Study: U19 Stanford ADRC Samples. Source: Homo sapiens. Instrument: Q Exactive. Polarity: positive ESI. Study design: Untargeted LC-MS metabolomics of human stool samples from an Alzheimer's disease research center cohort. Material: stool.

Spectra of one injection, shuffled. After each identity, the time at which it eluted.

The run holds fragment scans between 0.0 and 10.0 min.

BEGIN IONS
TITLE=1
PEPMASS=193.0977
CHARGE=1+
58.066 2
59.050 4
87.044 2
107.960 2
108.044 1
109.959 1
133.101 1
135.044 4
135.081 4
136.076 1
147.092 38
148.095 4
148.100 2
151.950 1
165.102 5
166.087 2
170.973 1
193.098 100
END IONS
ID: Ion C10H13N2O2+, likely [M+H]+ of C10H12N2O2; structure open. RT 2.3 min.
Assigned peaks: 193.098 = precursor; 166.087 = C9H12NO2+ loss of HCN; 165.102 = C9H13N2O+ loss of CO; 147.092 = C9H11N2+ loss of CH2O2; 135.081 = C9H11O+ loss of CH2N2O; 135.044 = C8H7O2+ loss of C2H6N2; 87.044 = C4H7O2+; 59.050 = C3H7O+

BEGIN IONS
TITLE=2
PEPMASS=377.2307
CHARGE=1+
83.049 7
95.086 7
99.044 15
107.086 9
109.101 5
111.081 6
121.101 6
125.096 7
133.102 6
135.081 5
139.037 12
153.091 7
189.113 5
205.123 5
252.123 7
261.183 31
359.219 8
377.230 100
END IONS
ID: Ion C20H34NaO5+, likely [M+Na]+ of C20H34O5; structure open. RT 3.6 min.
Assigned peaks: 377.230 = precursor; 359.219 = C20H32NaO4+ loss of H2O; 261.183 = C15H26NaO2+; 205.123 = C13H17O2+; 189.113 = C9H17O4+; 153.091 = C9H13O2+; 139.037 = C5H8NaO3+; 135.081 = C9H11O+; 133.102 = C10H13+; 125.096 = C8H13O+; 121.101 = C9H13+; 111.081 = C7H11O+; 109.101 = C8H13+; 107.086 = C8H11+; 99.044 = C5H7O2+; 95.086 = C7H11+; 83.049 = C5H7O+

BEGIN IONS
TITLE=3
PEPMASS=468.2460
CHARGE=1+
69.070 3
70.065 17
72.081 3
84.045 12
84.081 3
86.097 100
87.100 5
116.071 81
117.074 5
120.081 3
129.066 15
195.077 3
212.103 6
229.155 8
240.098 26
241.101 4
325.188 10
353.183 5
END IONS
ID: Ion C21H34N5O7+, likely [M+H]+ of C21H33N5O7; structure open. Class: Polypeptides. RT 2.6 min.
Chance of each structure for C21H33N5O7 [M+H]+: CCC(C)C(NC(=O)C(CCC(N)=O)NC(=O)C1CCC(=O)N1)C(=O)N1CCCC1C(=O)O (in silico), p=0.19; not listed, p=0.81
Assigned peaks: 353.183 = C16H25N4O5+; 325.188 = C15H25N4O4+; 240.098 = C10H14N3O4+; 229.155 = C11H21N2O3+; 212.103 = C9H14N3O3+; 129.066 = C5H9N2O2+; 116.071 = C5H10NO2+; 86.097 = C5H12N+; 84.045 = C4H6NO+; 70.065 = C4H8N+

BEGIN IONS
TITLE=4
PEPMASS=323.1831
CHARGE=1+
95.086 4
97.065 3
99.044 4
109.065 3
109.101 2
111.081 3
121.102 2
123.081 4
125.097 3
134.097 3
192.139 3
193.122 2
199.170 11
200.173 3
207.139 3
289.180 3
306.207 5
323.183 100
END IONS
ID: Ion C16H28NaO5+, likely [M+Na]+ of C16H28O5; structure open. This ion alone may not settle the call. RT 4.1 min.
Assigned peaks: 323.183 = precursor; 199.170 = C12H23O2+; 193.122 = C12H17O2+; 125.097 = C8H13O+; 123.081 = C8H11O+; 121.102 = C9H13+; 111.081 = C7H11O+; 109.101 = C8H13+; 109.065 = C7H9O+; 99.044 = C5H7O2+; 97.065 = C6H9O+; 95.086 = C7H11+

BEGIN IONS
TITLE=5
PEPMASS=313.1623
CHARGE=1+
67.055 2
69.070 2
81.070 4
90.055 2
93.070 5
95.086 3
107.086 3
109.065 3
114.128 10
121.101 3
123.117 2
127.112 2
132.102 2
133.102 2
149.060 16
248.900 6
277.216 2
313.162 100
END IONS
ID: Ion C14H26NaO6+, likely [M+Na]+ of C14H26O6; structure open. This ion alone may not settle the call. RT 3.9 min.
Assigned peaks: 313.162 = precursor; 149.060 = C9H9O2+; 133.102 = C10H13+; 127.112 = C8H15O+; 123.117 = C9H15+; 121.101 = C9H13+; 109.065 = C7H9O+; 107.086 = C8H11+; 95.086 = C7H11+; 93.070 = C7H9+; 81.070 = C6H9+; 69.070 = C5H9+; 67.055 = C5H7+

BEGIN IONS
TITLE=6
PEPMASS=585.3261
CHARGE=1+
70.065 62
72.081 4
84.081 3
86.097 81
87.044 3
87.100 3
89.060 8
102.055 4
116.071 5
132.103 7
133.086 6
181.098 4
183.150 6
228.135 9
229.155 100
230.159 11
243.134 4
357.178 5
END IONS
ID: Ion C26H45N6O9+, likely [M+H]+ of C26H44N6O9; structure open. RT 2.8 min.
Assigned peaks: 357.178 = C15H25N4O6+; 229.155 = C11H21N2O3+; 228.135 = C10H18N3O3+; 183.150 = C10H19N2O+; 181.098 = C9H13N2O2+; 133.086 = C6H13O3+; 132.103 = C6H14NO2+; 116.071 = C5H10NO2+; 102.055 = C4H8NO2+; 89.060 = C4H9O2+; 86.097 = C5H12N+; 70.065 = C4H8N+

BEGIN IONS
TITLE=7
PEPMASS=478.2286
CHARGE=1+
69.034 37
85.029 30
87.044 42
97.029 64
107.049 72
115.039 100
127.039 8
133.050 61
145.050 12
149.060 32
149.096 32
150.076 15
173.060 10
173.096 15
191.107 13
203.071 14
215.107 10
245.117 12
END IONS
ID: C21H32O11, [M+NH4]+, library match (level 2). SMILES CC(CCc1ccc(O)cc1)OC1OC(COC2OCC(O)(CO)C2O)C(O)C(O)C1O Isomers are not excluded. RT 2.5 min.
Assigned peaks: 245.117 = C15H17O3+; 215.107 = C14H15O2+; 203.071 = C12H11O3+; 191.107 = C12H15O2+; 173.096 = C12H13O+; 173.060 = C11H9O2+; 150.076 = C5H12NO4+; 149.096 = C10H13O+; 149.060 = C9H9O2+; 145.050 = C6H9O4+; 133.050 = C5H9O4+; 127.039 = C6H7O3+; 115.039 = C5H7O3+; 107.049 = C7H7O+; 97.029 = C5H5O2+; 87.044 = C4H7O2+; 85.029 = C4H5O2+; 69.034 = C4H5O+

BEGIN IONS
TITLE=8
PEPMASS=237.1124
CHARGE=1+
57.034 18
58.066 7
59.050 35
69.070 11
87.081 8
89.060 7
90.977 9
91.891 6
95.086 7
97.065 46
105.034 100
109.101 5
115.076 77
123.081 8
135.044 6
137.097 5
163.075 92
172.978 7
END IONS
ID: Ion C13H17O4+, likely [M+H]+ of C13H16O4; structure open. RT 4.1 min.
Assigned peaks: 163.075 = C10H11O2+ loss of C3H6O2; 137.097 = C9H13O+; 135.044 = C8H7O2+; 123.081 = C8H11O+; 115.076 = C6H11O2+; 109.101 = C8H13+; 105.034 = C7H5O+; 97.065 = C6H9O+; 95.086 = C7H11+; 89.060 = C4H9O2+; 87.081 = C5H11O+; 69.070 = C5H9+; 59.050 = C3H7O+; 57.034 = C3H5O+

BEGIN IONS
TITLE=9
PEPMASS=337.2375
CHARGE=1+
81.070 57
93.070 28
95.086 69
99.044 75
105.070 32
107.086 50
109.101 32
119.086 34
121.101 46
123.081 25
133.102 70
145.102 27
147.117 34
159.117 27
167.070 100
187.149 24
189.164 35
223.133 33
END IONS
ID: Ion C20H33O4+, likely [M+H]+ of C20H32O4; structure open. RT 3.7 min.
Assigned peaks: 223.133 = C13H19O3+; 189.164 = C14H21+; 187.149 = C14H19+; 167.070 = C9H11O3+; 159.117 = C12H15+; 147.117 = C11H15+; 145.102 = C11H13+; 133.102 = C10H13+; 123.081 = C8H11O+; 121.101 = C9H13+; 119.086 = C9H11+; 109.101 = C8H13+; 107.086 = C8H11+; 105.070 = C8H9+; 99.044 = C5H7O2+; 95.086 = C7H11+; 93.070 = C7H9+; 81.070 = C6H9+

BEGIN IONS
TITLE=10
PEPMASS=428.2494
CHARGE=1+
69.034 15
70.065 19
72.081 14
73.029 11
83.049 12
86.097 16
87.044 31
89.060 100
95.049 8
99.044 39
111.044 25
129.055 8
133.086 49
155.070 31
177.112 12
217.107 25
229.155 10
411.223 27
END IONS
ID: The ion is C18H38NO10+. RT 2.3 min.
Assigned peaks: 411.223 = C18H35O10+ loss of NH3; 217.107 = C10H17O5+; 177.112 = C8H17O4+; 155.070 = C8H11O3+; 133.086 = C6H13O3+; 129.055 = C6H9O3+; 111.044 = C6H7O2+; 99.044 = C5H7O2+; 95.049 = C6H7O+; 89.060 = C4H9O2+; 87.044 = C4H7O2+; 83.049 = C5H7O+; 73.029 = C3H5O2+; 69.034 = C4H5O+

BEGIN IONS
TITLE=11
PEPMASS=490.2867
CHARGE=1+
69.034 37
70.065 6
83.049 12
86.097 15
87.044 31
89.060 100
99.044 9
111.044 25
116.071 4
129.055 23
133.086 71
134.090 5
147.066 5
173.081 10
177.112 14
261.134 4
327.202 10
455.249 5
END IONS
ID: Ion C20H44NO12+, likely [M+NH4]+ of C20H40O12; structure open. RT 2.3 min.
Assigned peaks: 455.249 = C20H39O11+ loss of H2O + NH3; 327.202 = C14H31O8+; 261.134 = C12H21O6+; 177.112 = C8H17O4+; 173.081 = C8H13O4+; 147.066 = C6H11O4+; 133.086 = C6H13O3+; 129.055 = C6H9O3+; 111.044 = C6H7O2+; 99.044 = C5H7O2+; 89.060 = C4H9O2+; 87.044 = C4H7O2+; 83.049 = C5H7O+; 69.034 = C4H5O+

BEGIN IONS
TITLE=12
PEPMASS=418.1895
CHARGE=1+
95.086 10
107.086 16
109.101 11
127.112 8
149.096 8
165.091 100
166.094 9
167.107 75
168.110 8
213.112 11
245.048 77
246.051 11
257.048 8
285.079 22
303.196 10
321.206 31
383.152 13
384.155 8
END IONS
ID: Ion C19H32NO7S+, likely [M+NH4]+ of C19H28O7S; structure open. Class: Benzopyrans. RT 4.0 min.
Chance of each structure for C19H28O7S [M+NH4]+: Cc1c(C)c2c(c(C)c1OS(=O)(=O)O)CCC(C)(CCCC(C)C(=O)O)O2 (in silico), p=0.21; not listed, p=0.79
Assigned peaks: 383.152 = C19H27O6S+ loss of H2O + NH3; 321.206 = C19H29O4+ loss of H3NO3S; 285.079 = C13H17O5S+; 257.048 = C11H13O5S+; 245.048 = C10H13O5S+; 213.112 = C11H17O4+; 167.107 = C10H15O2+; 165.091 = C10H13O2+; 149.096 = C10H13O+; 127.112 = C8H15O+; 109.101 = C8H13+; 107.086 = C8H11+; 95.086 = C7H11+

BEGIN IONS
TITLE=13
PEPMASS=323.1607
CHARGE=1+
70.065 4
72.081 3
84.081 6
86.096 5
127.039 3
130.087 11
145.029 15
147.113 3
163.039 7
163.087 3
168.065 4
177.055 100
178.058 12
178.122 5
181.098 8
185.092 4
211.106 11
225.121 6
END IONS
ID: Ion C16H23N2O5+, likely [M+H]+ of C16H22N2O5; structure open. RT 2.2 min.
Chance of each structure for C16H22N2O5 [M+H]+: COc1cc(C=CC(=O)NC(CCCCN)C(=O)O)ccc1O (in silico), p=0.13; Feruloyl lysine, COc1cc(C=CC(=O)NCCCCC(N)C(=O)O)ccc1O (in silico), p=0.03; not listed, p=0.84
Assigned peaks: 181.098 = C9H13N2O2+; 178.122 = C11H16NO+; 177.055 = C10H9O3+; 168.065 = C8H10NO3+; 163.039 = C9H7O3+; 145.029 = C9H5O2+; 130.087 = C6H12NO2+; 86.096 = C5H12N+; 84.081 = C5H10N+; 70.065 = C4H8N+

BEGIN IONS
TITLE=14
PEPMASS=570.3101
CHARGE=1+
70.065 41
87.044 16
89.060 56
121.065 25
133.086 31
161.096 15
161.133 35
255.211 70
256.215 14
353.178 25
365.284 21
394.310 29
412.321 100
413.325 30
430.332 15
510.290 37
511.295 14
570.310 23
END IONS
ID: Ion C29H48NO8S+, likely [M+H]+ of C29H47NO8S; structure open. RT 3.7 min.
Assigned peaks: 570.310 = precursor; 510.290 = C27H44NO6S+ loss of C2H4O2; 430.332 = C27H44NO3+; 412.321 = C27H42NO2+; 394.310 = C27H40NO+; 365.284 = C26H37O+; 353.178 = C19H29O4S+; 255.211 = C19H27+; 161.133 = C12H17+; 161.096 = C11H13O+; 121.065 = C8H9O+; 87.044 = C4H7O2+; 70.065 = C4H8N+

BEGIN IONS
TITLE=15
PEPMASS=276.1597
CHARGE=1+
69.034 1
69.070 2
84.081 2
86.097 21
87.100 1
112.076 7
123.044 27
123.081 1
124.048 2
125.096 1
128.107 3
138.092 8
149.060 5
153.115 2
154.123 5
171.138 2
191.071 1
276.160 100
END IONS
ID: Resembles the [M+H]+ spectrum of Piperanine (O=C(C=CCCc1ccc2c(c1)OCO2)N1CCCCC1, m/z 288.1594); the precursor differs by -C. That gives C16H21NO3 ([M+H]+). The scaffold is a hypothesis. RT 3.6 min.
Assigned peaks: 276.160 = precursor; 191.071 = C11H11O3+ loss of C5H11N; 154.123 = C9H16NO+; 149.060 = C9H9O2+; 138.092 = C8H12NO+; 128.107 = C7H14NO+; 123.044 = C7H7O2+; 112.076 = C6H10NO+; 86.097 = C5H12N+; 84.081 = C5H10N+; 69.070 = C5H9+

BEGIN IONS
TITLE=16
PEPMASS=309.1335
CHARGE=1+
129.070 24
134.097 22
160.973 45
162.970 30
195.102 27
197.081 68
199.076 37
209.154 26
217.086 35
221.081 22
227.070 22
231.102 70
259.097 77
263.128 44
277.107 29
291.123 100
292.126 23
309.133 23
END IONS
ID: Ion C16H21O6+, likely [M+H]+ of C16H20O6; structure open. RT 4.0 min.
Assigned peaks: 309.133 = precursor; 291.123 = C16H19O5+ loss of H2O; 277.107 = C15H17O5+ loss of CH4O; 263.128 = C15H19O4+ loss of CH2O2; 259.097 = C15H15O4+ loss of CH6O2; 231.102 = C14H15O3+ loss of C2H6O3; 227.070 = C14H11O3+ loss of C2H10O3; 221.081 = C12H13O4+ loss of C4H8O2; 217.086 = C13H13O3+ loss of C3H8O3; 209.154 = C13H21O2+ loss of C3O4; 199.076 = C13H11O2+; 197.081 = C10H13O4+; 195.102 = C11H15O3+; 129.070 = C10H9+

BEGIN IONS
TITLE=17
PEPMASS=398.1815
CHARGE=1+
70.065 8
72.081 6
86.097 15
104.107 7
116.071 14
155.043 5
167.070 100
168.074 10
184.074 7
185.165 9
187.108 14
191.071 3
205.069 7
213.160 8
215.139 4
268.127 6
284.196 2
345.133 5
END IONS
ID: Ion C19H28NO8+, likely [M+NH4]+ of C19H24O8; structure open. RT 2.2 min.
Chance of each structure for C19H24O8 [M+NH4]+: 1,2-bis(4-hydroxy-3,5-dimethoxyphenyl)propane-1,3-diol, COc1cc(C(O)C(CO)c2cc(OC)c(O)c(OC)c2)cc(OC)c1O, p=0.08; COc1cc(CO)ccc1OC(CO)C(O)c1cc(OC)c(O)c(OC)c1, p=0.05; not listed, p=0.87
Assigned peaks: 345.133 = C19H21O6+ loss of 2 H2O + NH3; 167.070 = C9H11O3+

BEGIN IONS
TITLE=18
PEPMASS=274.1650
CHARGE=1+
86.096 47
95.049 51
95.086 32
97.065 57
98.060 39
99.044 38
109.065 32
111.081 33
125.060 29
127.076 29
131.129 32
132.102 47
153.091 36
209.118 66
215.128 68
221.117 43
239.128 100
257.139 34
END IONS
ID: Best ion formula, uncertain: C13H24NO5+. RT 2.6 min.
Assigned peaks: 257.139 = C13H21O5+ loss of NH3; 239.128 = C13H19O4+ loss of H2O + NH3; 221.117 = C13H17O3+ loss of 2 H2O + NH3; 215.128 = C11H19O4+ loss of C2H5NO; 209.118 = C12H17O3+ loss of CH7NO2; 153.091 = C9H13O2+; 132.102 = C6H14NO2+; 127.076 = C7H11O2+; 125.060 = C7H9O2+; 111.081 = C7H11O+; 109.065 = C7H9O+; 99.044 = C5H7O2+; 98.060 = C5H8NO+; 97.065 = C6H9O+; 95.086 = C7H11+; 95.049 = C6H7O+; 86.096 = C5H12N+
